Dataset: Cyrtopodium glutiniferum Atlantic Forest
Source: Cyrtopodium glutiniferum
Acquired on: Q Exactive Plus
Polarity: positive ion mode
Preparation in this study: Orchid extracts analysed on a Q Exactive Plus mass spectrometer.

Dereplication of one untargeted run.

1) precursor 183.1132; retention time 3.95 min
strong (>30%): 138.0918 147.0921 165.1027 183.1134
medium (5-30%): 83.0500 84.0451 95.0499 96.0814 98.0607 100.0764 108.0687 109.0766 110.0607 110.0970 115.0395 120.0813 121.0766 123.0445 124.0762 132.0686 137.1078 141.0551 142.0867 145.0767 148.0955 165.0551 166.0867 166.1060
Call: The ion is C9H15N2O2+. Confidence 0.99.
Fragment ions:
183.1134 = C9H15N2O2+ precursor
166.0867 = C9H12NO2+ (NH3 lost)
165.1027 = C9H13N2O+ (H2O lost)
147.0921 = C9H11N2+ (2 H2O lost)
142.0867 = C7H12NO2+ (C2H3N lost)
138.0918 = C8H12NO+ (CH3NO lost)
137.1078 = C8H13N2+ (CH2O2 lost)
124.0762 = C7H10NO+ (C2H5NO lost)
123.0445 = C7H7O2+ (C2H8N2 lost)
121.0766 = C7H9N2+ (C2H6O2 lost)
120.0813 = C8H10N+ (CH5NO2 lost)
110.0970 = C7H12N+ (C2H3NO2 lost)
110.0607 = C6H8NO+ (C3H7NO lost)
109.0766 = C6H9N2+ (C3H6O2 lost)
100.0764 = C5H10NO+ (C4H5NO lost)
98.0607 = C5H8NO+ (C4H7NO lost)
96.0814 = C6H10N+ (C3H5NO2 lost)
95.0499 = C6H7O+ (C3H8N2O lost)
84.0451 = C4H6NO+ (C5H9NO lost)
83.0500 = C5H7O+ (C4H8N2O lost)

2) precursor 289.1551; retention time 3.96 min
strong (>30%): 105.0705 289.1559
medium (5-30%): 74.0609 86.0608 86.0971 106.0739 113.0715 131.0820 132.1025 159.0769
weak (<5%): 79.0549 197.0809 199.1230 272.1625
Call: The ion is C16H21N2O3+. Confidence 0.99.
Fragment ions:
289.1559 = C16H21N2O3+ precursor
159.0769 = C6H11N2O3+ (C10H10 lost)
132.1025 = C6H14NO2+ (C10H7NO lost)
131.0820 = C5H11N2O2+ (C11H10O lost)
113.0715 = C5H9N2O+ (C11H12O2 lost)
105.0705 = C8H9+ (C8H12N2O3 lost)
86.0971 = C5H12N+
86.0608 = C4H8NO+
74.0609 = C3H8NO+

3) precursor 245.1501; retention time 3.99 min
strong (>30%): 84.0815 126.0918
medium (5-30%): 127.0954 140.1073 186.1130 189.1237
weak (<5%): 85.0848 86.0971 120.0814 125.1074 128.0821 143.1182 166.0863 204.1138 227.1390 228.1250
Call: Likely formula C11H20N2O4 ([M+H]+, ion C11H21N2O4+). Class: Carboxylic acids and derivatives. Confidence 0.98.
Ranked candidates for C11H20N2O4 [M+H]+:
CCC(=O)NC(CCCCNC(C)=O)C(=O)O (in silico), p=12%
other, p=88%
Fragment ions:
189.1237 = C8H17N2O3+ (C3H4O lost)
186.1130 = C9H16NO3+ (C2H5NO lost)
143.1182 = C7H15N2O+ (C4H6O3 lost)
140.1073 = C8H14NO+ (C3H7NO3 lost)
126.0918 = C7H12NO+ (C4H9NO3 lost)
120.0814 = C8H10N+ (C3H11NO4 lost)
86.0971 = C5H12N+ (C6H9NO4 lost)
84.0815 = C5H10N+ (C6H11NO4 lost)

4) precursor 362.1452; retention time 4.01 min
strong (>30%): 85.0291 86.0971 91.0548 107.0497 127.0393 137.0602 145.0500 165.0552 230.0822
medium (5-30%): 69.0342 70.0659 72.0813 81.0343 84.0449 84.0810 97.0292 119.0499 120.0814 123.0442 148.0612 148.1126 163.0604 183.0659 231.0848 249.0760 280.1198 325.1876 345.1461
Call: The ion is C15H24NO9+. Confidence 1.00.
Fragment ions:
280.1198 = C14H18NO5+ (CH6O4 lost)
230.0822 = C13H12NO3+ (C2H12O6 lost)
183.0659 = C9H11O4+ (C6H13NO5 lost)
165.0552 = C9H9O3+ (C6H15NO6 lost)
163.0604 = C6H11O5+ (C9H13NO4 lost)
145.0500 = C6H9O4+
137.0602 = C8H9O2+
127.0393 = C6H7O3+
123.0442 = C7H7O2+
119.0499 = C8H7O+
107.0497 = C7H7O+
97.0292 = C5H5O2+
91.0548 = C7H7+
85.0291 = C4H5O2+
81.0343 = C5H5O+
69.0342 = C4H5O+

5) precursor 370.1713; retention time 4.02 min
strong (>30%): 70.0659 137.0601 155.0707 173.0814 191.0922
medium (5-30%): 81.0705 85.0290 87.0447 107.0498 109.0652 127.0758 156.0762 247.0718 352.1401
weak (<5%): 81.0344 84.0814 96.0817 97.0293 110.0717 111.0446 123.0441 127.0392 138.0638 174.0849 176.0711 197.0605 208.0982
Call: The ion is C14H28NO10+. Confidence 0.99.
Fragment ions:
208.0982 = C11H14NO3+ (C3H14O7 lost)
191.0922 = C8H15O5+ (C6H13NO5 lost)
173.0814 = C8H13O4+ (C6H15NO6 lost)
155.0707 = C8H11O3+
137.0601 = C8H9O2+
127.0758 = C7H11O2+
111.0446 = C6H7O2+
109.0652 = C7H9O+
107.0498 = C7H7O+
97.0293 = C5H5O2+
87.0447 = C4H7O2+
85.0290 = C4H5O2+
81.0705 = C6H9+

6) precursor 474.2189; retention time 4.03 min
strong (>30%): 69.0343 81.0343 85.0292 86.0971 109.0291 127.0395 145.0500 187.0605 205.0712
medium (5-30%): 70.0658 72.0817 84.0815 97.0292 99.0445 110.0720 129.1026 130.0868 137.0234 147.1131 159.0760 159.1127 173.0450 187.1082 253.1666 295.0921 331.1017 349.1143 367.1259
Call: The ion is C18H36NO13+. Confidence 0.97.
Fragment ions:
253.1666 = C11H25O6+
205.0712 = C8H13O6+
187.0605 = C8H11O5+
173.0450 = C7H9O5+
145.0500 = C6H9O4+
137.0234 = C7H5O3+
127.0395 = C6H7O3+
109.0291 = C6H5O2+
99.0445 = C5H7O2+
97.0292 = C5H5O2+
85.0292 = C4H5O2+
81.0343 = C5H5O+
69.0343 = C4H5O+

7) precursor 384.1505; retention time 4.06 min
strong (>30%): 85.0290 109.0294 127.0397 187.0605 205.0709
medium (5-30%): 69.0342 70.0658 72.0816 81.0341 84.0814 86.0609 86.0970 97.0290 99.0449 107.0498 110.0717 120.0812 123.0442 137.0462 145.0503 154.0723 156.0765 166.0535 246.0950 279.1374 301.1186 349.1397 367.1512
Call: The ion is C14H26NO11+. Confidence 0.97.
Fragment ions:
349.1397 = C14H23NO9+•
205.0709 = C8H13O6+ (C6H13NO5 lost)
187.0605 = C8H11O5+ (C6H15NO6 lost)
154.0723 = C4H12NO5+
145.0503 = C6H9O4+
127.0397 = C6H7O3+
123.0442 = C7H7O2+
109.0294 = C6H5O2+
107.0498 = C7H7O+
99.0449 = C5H7O2+
97.0290 = C5H5O2+
85.0290 = C4H5O2+
81.0341 = C5H5O+
69.0342 = C4H5O+

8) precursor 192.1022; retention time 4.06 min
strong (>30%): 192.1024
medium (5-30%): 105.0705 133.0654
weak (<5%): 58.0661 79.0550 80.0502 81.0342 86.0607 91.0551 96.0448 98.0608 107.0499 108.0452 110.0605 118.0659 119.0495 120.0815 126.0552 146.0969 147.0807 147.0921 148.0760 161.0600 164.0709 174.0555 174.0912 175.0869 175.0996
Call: The ion is C11H14NO2+. Confidence 0.97.
Fragment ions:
192.1024 = C11H14NO2+ precursor
175.0996 = C11H13NO+•
164.0709 = C9H10NO2+ (C2H4 lost)
161.0600 = C10H9O2+ (CH5N lost)
148.0760 = C9H10NO+ (C2H4O lost)
147.0807 = C10H11O+ (CH3NO lost)
146.0969 = C10H12N+ (CH2O2 lost)
133.0654 = C9H9O+ (C2H5NO lost)
126.0552 = C6H8NO2+ (C5H6 lost)
120.0815 = C8H10N+ (C3H4O2 lost)
119.0495 = C8H7O+ (C3H7NO lost)
118.0659 = C8H8N+ (C3H6O2 lost)
110.0605 = C6H8NO+ (C5H6O lost)
108.0452 = C6H6NO+ (C5H8O lost)
107.0499 = C7H7O+ (C4H7NO lost)
105.0705 = C8H9+ (C3H5NO2 lost)
98.0608 = C5H8NO+ (C6H6O lost)
96.0448 = C5H6NO+ (C6H8O lost)
91.0551 = C7H7+ (C4H7NO2 lost)
86.0607 = C4H8NO+ (C7H6O lost)
81.0342 = C5H5O+ (C6H9NO lost)
80.0502 = C5H6N+ (C6H8O2 lost)
79.0550 = C6H7+ (C5H7NO2 lost)
58.0661 = C3H8N+ (C8H6O2 lost)

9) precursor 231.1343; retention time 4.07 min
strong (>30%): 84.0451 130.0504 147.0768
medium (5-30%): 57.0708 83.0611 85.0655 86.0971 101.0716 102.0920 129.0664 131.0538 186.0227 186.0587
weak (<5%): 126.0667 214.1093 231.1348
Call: Likely formula C10H18N2O4 ([M+H]+, ion C10H19N2O4+). Class: Carboxylic acids and derivatives. Confidence 0.95.
Ranked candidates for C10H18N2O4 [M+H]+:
valerylglutamine, CCCCC(=O)NC(CCC(N)=O)C(=O)O, p=21%
isovalerylglutamine, CC(C)CC(=O)NC(CCC(N)=O)C(=O)O, p=6%
other, p=73%
Fragment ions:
231.1348 = C10H19N2O4+ precursor
147.0768 = C5H11N2O3+ (C5H8O lost)
130.0504 = C5H8NO3+ (C5H11NO lost)
129.0664 = C5H9N2O2+ (C5H10O2 lost)
102.0920 = C5H12NO+ (C5H7NO3 lost)
101.0716 = C4H9N2O+ (C6H10O3 lost)
86.0971 = C5H12N+ (C5H7NO4 lost)
85.0655 = C5H9O+ (C5H10N2O3 lost)
84.0451 = C4H6NO+ (C6H13NO3 lost)
83.0611 = C4H7N2+ (C6H12O4 lost)
57.0708 = C4H9+ (C6H10N2O4 lost)

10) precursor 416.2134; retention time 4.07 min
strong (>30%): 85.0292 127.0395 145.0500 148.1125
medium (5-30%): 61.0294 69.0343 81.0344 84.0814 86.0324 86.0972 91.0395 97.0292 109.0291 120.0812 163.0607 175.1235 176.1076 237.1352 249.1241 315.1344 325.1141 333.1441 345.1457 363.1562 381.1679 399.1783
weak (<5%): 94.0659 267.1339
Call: The ion is C16H34NO11+. Confidence 0.99.
Fragment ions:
237.1352 = C10H21O6+ (C6H13NO5 lost)
176.1076 = C11H14NO+
163.0607 = C6H11O5+
145.0500 = C6H9O4+
127.0395 = C6H7O3+
109.0291 = C6H5O2+
97.0292 = C5H5O2+
91.0395 = C3H7O3+
85.0292 = C4H5O2+
81.0344 = C5H5O+
69.0343 = C4H5O+
61.0294 = C2H5O2+

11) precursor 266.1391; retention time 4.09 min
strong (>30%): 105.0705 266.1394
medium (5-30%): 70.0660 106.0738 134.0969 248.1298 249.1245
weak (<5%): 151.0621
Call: The ion is C14H20NO4+. Confidence 1.00.
Fragment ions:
266.1394 = C14H20NO4+ precursor
248.1298 = C14H18NO3+ (H2O lost)
134.0969 = C9H12N+ (C5H8O4 lost)
105.0705 = C8H9+ (C6H11NO4 lost)
70.0660 = C4H8N+ (C10H12O4 lost)

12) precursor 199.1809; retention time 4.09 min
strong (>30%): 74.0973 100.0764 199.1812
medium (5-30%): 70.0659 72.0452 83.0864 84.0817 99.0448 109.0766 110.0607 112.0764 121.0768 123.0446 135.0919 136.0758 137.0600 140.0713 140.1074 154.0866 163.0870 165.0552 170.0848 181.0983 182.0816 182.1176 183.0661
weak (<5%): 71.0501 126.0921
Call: Likely formula C11H22N2O ([M+H]+, ion C11H23N2O+). Confidence 0.93.
Ranked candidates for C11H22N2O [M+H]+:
3-cyclohexyl-1,1-diethylurea, CCN(CC)C(=O)NC1CCCCC1, p=16%
3-(cyclopentylmethyl)-1,1-diethylurea, CCN(CC)C(=O)NCC1CCCC1, p=5%
other, p=79%
Fragment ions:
199.1812 = C11H23N2O+ precursor
140.1074 = C8H14NO+ (C3H9N lost)
126.0921 = C7H12NO+ (C4H11N lost)
112.0764 = C6H10NO+ (C5H13N lost)
109.0766 = C6H9N2+ (C5H14O lost)
100.0764 = C5H10NO+ (C6H13N lost)
84.0817 = C5H10N+ (C6H13NO lost)
83.0864 = C6H11+ (C5H12N2O lost)
74.0973 = C4H12N+ (C7H11NO lost)
72.0452 = C3H6NO+ (C8H17N lost)
71.0501 = C4H7O+ (C7H16N2 lost)
70.0659 = C4H8N+ (C7H15NO lost)

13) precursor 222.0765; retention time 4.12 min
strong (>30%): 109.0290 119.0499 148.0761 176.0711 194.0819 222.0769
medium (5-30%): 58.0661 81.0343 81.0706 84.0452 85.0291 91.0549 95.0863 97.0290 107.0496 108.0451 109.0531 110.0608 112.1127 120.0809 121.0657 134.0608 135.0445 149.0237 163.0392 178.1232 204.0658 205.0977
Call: The ion is C11H12NO4+. Confidence 1.00.
Fragment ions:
222.0769 = C11H12NO4+ precursor
204.0658 = C11H10NO3+ (H2O lost)
194.0819 = C10H12NO3+ (CO lost)
176.0711 = C10H10NO2+ (CH2O2 lost)
163.0392 = C9H7O3+ (C2H5NO lost)
149.0237 = C8H5O3+ (C3H7NO lost)
148.0761 = C9H10NO+ (C2H2O3 lost)
135.0445 = C8H7O2+ (C3H5NO2 lost)
134.0608 = C8H8NO+ (C3H4O3 lost)
121.0657 = C8H9O+ (C3H3NO3 lost)
120.0809 = C8H10N+ (C3H2O4 lost)
119.0499 = C8H7O+ (C3H5NO3 lost)
110.0608 = C6H8NO+ (C5H4O3 lost)
109.0531 = C6H7NO+•
109.0290 = C6H5O2+ (C5H7NO2 lost)
108.0451 = C6H6NO+ (C5H6O3 lost)
107.0496 = C7H7O+ (C4H5NO3 lost)
97.0290 = C5H5O2+ (C6H7NO2 lost)
91.0549 = C7H7+ (C4H5NO4 lost)
85.0291 = C4H5O2+ (C7H7NO2 lost)
84.0452 = C4H6NO+ (C7H6O3 lost)
81.0706 = C6H9+ (C5H3NO4 lost)
81.0343 = C5H5O+ (C6H7NO3 lost)
58.0661 = C3H8N+ (C8H4O4 lost)

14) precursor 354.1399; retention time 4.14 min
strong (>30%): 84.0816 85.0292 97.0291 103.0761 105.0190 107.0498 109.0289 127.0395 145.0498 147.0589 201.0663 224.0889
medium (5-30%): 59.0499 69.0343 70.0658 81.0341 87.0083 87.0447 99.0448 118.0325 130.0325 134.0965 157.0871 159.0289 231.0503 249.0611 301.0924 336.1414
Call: The ion is C13H24NO10+. Confidence 0.97.
Fragment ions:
249.0611 = C9H13O8+ (C4H11NO2 lost)
159.0289 = C6H7O5+ (C7H17NO5 lost)
157.0871 = C8H13O3+ (C5H11NO7 lost)
145.0498 = C6H9O4+
127.0395 = C6H7O3+
109.0289 = C6H5O2+
107.0498 = C7H7O+
105.0190 = C3H5O4+
103.0761 = C5H11O2+
99.0448 = C5H7O2+
97.0291 = C5H5O2+
87.0447 = C4H7O2+
87.0083 = C3H3O3+
85.0292 = C4H5O2+
81.0341 = C5H5O+
69.0343 = C4H5O+
59.0499 = C3H7O+

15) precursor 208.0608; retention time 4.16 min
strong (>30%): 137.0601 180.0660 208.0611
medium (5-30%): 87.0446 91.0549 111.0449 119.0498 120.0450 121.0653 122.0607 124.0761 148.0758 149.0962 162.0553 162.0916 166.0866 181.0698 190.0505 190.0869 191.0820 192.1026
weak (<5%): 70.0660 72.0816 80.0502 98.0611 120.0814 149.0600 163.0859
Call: The ion is C10H10NO4+. Confidence 0.99.
Fragment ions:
208.0611 = C10H10NO4+ precursor
190.0505 = C10H8NO3+ (H2O lost)
180.0660 = C9H10NO3+ (CO lost)
162.0553 = C9H8NO2+ (CH2O2 lost)
149.0600 = C9H9O2+ (CHNO2 lost)
137.0601 = C8H9O2+ (C2HNO2 lost)
124.0761 = C7H10NO+ (C3O3 lost)
122.0607 = C7H8NO+ (C3H2O3 lost)
121.0653 = C8H9O+ (C2HNO3 lost)
120.0814 = C8H10N+ (C2O4 lost)
120.0450 = C7H6NO+ (C3H4O3 lost)
119.0498 = C8H7O+ (C2H3NO3 lost)
111.0449 = C6H7O2+ (C4H3NO2 lost)
91.0549 = C7H7+ (C3H3NO4 lost)
87.0446 = C4H7O2+ (C6H3NO2 lost)
80.0502 = C5H6N+ (C5H4O4 lost)

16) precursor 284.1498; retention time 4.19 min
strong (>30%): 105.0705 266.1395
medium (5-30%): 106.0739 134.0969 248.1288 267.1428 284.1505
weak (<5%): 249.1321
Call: Likely formula C14H21NO5 ([M+H]+, ion C14H22NO5+). Confidence 1.00.
Ranked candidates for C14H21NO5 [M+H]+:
3,4,5,6-tetrahydroxy-2-(2-phenylethylamino)hexanal, O=CC(NCCc1ccccc1)C(O)C(O)C(O)CO, p=14%
OCC1OC(O)(CNCCc2ccccc2)C(O)C1O (in silico), p=5%
OC1COC(O)(CNCCc2ccccc2)C(O)C1O (in silico), p=5%
OCC1(O)OC(CNCCc2ccccc2)C(O)C1O, p=3%
other, p=73%
Fragment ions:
284.1505 = C14H22NO5+ precursor
266.1395 = C14H20NO4+ (H2O lost)
248.1288 = C14H18NO3+ (2 H2O lost)
134.0969 = C9H12N+ (C5H10O5 lost)
105.0705 = C8H9+ (C6H13NO5 lost)

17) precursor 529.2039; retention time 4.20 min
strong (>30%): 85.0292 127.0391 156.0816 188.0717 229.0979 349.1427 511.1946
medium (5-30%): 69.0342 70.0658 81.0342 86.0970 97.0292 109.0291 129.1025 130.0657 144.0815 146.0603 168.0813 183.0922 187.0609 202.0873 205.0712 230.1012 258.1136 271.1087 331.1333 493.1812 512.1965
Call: Likely formula C23H32N2O12 ([M+H]+, ion C23H33N2O12+). Confidence 0.97.
Fragment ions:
511.1946 = C23H31N2O11+ (H2O lost)
271.1087 = C15H15N2O3+
258.1136 = C15H16NO3+
229.0979 = C13H13N2O2+
205.0712 = C8H13O6+
202.0873 = C12H12NO2+
188.0717 = C11H10NO2+
187.0609 = C8H11O5+
183.0922 = C12H11N2+
168.0813 = C12H10N+
156.0816 = C11H10N+
146.0603 = C9H8NO+
144.0815 = C10H10N+
130.0657 = C9H8N+
129.1025 = C6H13N2O+
127.0391 = C6H7O3+
109.0291 = C6H5O2+
97.0292 = C5H5O2+
86.0970 = C5H12N+
85.0292 = C4H5O2+
81.0342 = C5H5O+
70.0658 = C4H8N+
69.0342 = C4H5O+

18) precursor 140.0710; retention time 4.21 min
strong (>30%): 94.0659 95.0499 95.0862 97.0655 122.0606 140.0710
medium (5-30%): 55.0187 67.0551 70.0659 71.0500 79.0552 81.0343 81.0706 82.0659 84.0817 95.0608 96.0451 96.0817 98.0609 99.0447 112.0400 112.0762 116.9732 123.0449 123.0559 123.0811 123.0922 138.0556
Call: The ion is C7H10NO2+. Confidence 0.99.
Fragment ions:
140.0710 = C7H10NO2+ precursor
123.0449 = C7H7O2+ (NH3 lost)
122.0606 = C7H8NO+ (H2O lost)
112.0762 = C6H10NO+ (CO lost)
112.0400 = C5H6NO2+ (C2H4 lost)
99.0447 = C5H7O2+ (C2H3N lost)
98.0609 = C5H8NO+ (C2H2O lost)
97.0655 = C6H9O+ (HNCO lost)
96.0817 = C6H10N+ (CO2 lost)
96.0451 = C5H6NO+ (C2H4O lost)
95.0499 = C6H7O+ (CH3NO lost)
94.0659 = C6H8N+ (CH2O2 lost)
84.0817 = C5H10N+ (C2O2 lost)
82.0659 = C5H8N+ (C2H2O2 lost)
81.0706 = C6H9+ (CHNO2 lost)
81.0343 = C5H5O+ (C2H5NO lost)
79.0552 = C6H7+ (CH3NO2 lost)
71.0500 = C4H7O+ (C3H3NO lost)
70.0659 = C4H8N+ (C3H2O2 lost)
67.0551 = C5H7+ (C2H3NO2 lost)
55.0187 = C3H3O+ (C4H7NO lost)

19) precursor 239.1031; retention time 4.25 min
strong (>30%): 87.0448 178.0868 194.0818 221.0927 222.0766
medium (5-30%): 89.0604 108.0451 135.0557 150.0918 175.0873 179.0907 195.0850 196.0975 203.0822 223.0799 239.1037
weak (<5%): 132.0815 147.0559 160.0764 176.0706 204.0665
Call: The ion is C11H15N2O4+. Confidence 0.99.
Fragment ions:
239.1037 = C11H15N2O4+ precursor
222.0766 = C11H12NO4+ (NH3 lost)
221.0927 = C11H13N2O3+ (H2O lost)
203.0822 = C11H11N2O2+ (2 H2O lost)
196.0975 = C10H14NO3+ (HNCO lost)
194.0818 = C10H12NO3+ (CH3NO lost)
178.0868 = C10H12NO2+ (CH3NO2 lost)
176.0706 = C10H10NO2+ (CH5NO2 lost)
175.0873 = C10H11N2O+ (CH2O2 + H2O lost)
150.0918 = C9H12NO+ (C2H3NO3 lost)
135.0557 = C7H7N2O+ (C4H8O3 lost)
108.0451 = C6H6NO+ (C5H9NO3 lost)
89.0604 = C4H9O2+ (C7H6N2O2 lost)
87.0448 = C4H7O2+ (C7H8N2O2 lost)

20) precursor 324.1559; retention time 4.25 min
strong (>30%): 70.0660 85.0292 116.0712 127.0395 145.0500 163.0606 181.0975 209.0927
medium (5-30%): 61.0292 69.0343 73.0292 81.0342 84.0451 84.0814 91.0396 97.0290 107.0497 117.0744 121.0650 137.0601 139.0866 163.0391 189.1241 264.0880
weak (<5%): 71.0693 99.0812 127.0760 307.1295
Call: Likely formula C15H21N3O5 ([M+H]+, ion C15H22N3O5+). Confidence 0.83.
Ranked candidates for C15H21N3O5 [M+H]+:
O=C1CCC(C(=O)N2CCCC2C(=O)N2CCCC2C(=O)O)N1 (in silico), p=17%
other, p=83%
Fragment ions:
264.0880 = C13H14NO5+ (C2H8N2 lost)
209.0927 = C10H13N2O3+ (C5H9NO2 lost)
189.1241 = C8H17N2O3+ (C7H5NO2 lost)
181.0975 = C9H13N2O2+ (C6H9NO3 lost)
163.0606 = C6H11O5+ (C9H11N3 lost)
163.0391 = C9H7O3+ (C6H15N3O2 lost)
145.0500 = C6H9O4+ (C9H13N3O lost)
139.0866 = C7H11N2O+ (C8H11NO4 lost)
137.0601 = C8H9O2+ (C7H13N3O3 lost)
127.0760 = C7H11O2+ (C8H11N3O3 lost)
127.0395 = C6H7O3+ (C9H15N3O2 lost)
121.0650 = C8H9O+
116.0712 = C5H10NO2+
107.0497 = C7H7O+
99.0812 = C6H11O+
97.0290 = C5H5O2+
91.0396 = C3H7O3+
85.0292 = C4H5O2+
84.0814 = C5H10N+
84.0451 = C4H6NO+
81.0342 = C5H5O+
73.0292 = C3H5O2+
70.0660 = C4H8N+
69.0343 = C4H5O+
61.0292 = C2H5O2+

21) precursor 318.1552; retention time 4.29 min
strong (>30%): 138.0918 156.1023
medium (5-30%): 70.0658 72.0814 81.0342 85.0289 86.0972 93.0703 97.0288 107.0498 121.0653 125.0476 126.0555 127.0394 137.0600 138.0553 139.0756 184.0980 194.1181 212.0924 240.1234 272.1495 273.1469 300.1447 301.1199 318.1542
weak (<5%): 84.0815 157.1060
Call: Likely formula C14H23NO7 ([M+H]+, ion C14H24NO7+). Confidence 0.91.
Fragment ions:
318.1542 = C14H24NO7+ precursor
240.1234 = C12H18NO4+ (C2H6O3 lost)
212.0924 = C10H14NO4+ (C4H10O3 lost)
194.1181 = C11H16NO2+ (C3H8O5 lost)
184.0980 = C9H14NO3+ (C5H10O4 lost)
156.1023 = C8H14NO2+ (C6H10O5 lost)
139.0756 = C8H11O2+ (C6H13NO5 lost)
138.0918 = C8H12NO+ (C6H12O6 lost)
138.0553 = C7H8NO2+ (C7H16O5 lost)
137.0600 = C8H9O2+ (C6H15NO5 lost)
127.0394 = C6H7O3+ (C8H17NO4 lost)
126.0555 = C6H8NO2+ (C8H16O5 lost)
125.0476 = C6H7NO2+•
121.0653 = C8H9O+ (C6H15NO6 lost)
107.0498 = C7H7O+
97.0288 = C5H5O2+
93.0703 = C7H9+
86.0972 = C5H12N+
85.0289 = C4H5O2+
84.0815 = C5H10N+
81.0342 = C5H5O+
72.0814 = C4H10N+
70.0658 = C4H8N+

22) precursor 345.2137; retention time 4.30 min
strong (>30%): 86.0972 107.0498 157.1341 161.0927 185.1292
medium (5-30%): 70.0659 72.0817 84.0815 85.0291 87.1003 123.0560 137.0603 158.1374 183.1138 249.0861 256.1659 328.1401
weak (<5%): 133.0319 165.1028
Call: Likely formula C15H28N4O5 ([M+H]+, ion C15H29N4O5+). Confidence 0.94.
Ranked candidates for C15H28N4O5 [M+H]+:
CC(C)CC(N)C(=O)NC(C)C(=O)NC(C)C(=O)NC(C)C(=O)O, p=9%
CCC(C)C(NC(=O)C(C)N)C(=O)NC(C)C(=O)NC(C)C(=O)O (in silico), p=6%
CC(C)CC(NC(=O)C(C)N)C(=O)NC(C)C(=O)NC(C)C(=O)O (in silico), p=6%
other, p=79%
Fragment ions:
185.1292 = C9H17N2O2+ (C6H12N2O3 lost)
183.1138 = C9H15N2O2+ (C6H14N2O3 lost)
161.0927 = C6H13N2O3+ (C9H16N2O2 lost)
157.1341 = C8H17N2O+ (C7H12N2O4 lost)
137.0603 = C8H9O2+
123.0560 = C6H7N2O+
107.0498 = C7H7O+
86.0972 = C5H12N+
85.0291 = C4H5O2+
84.0815 = C5H10N+
72.0817 = C4H10N+
70.0659 = C4H8N+
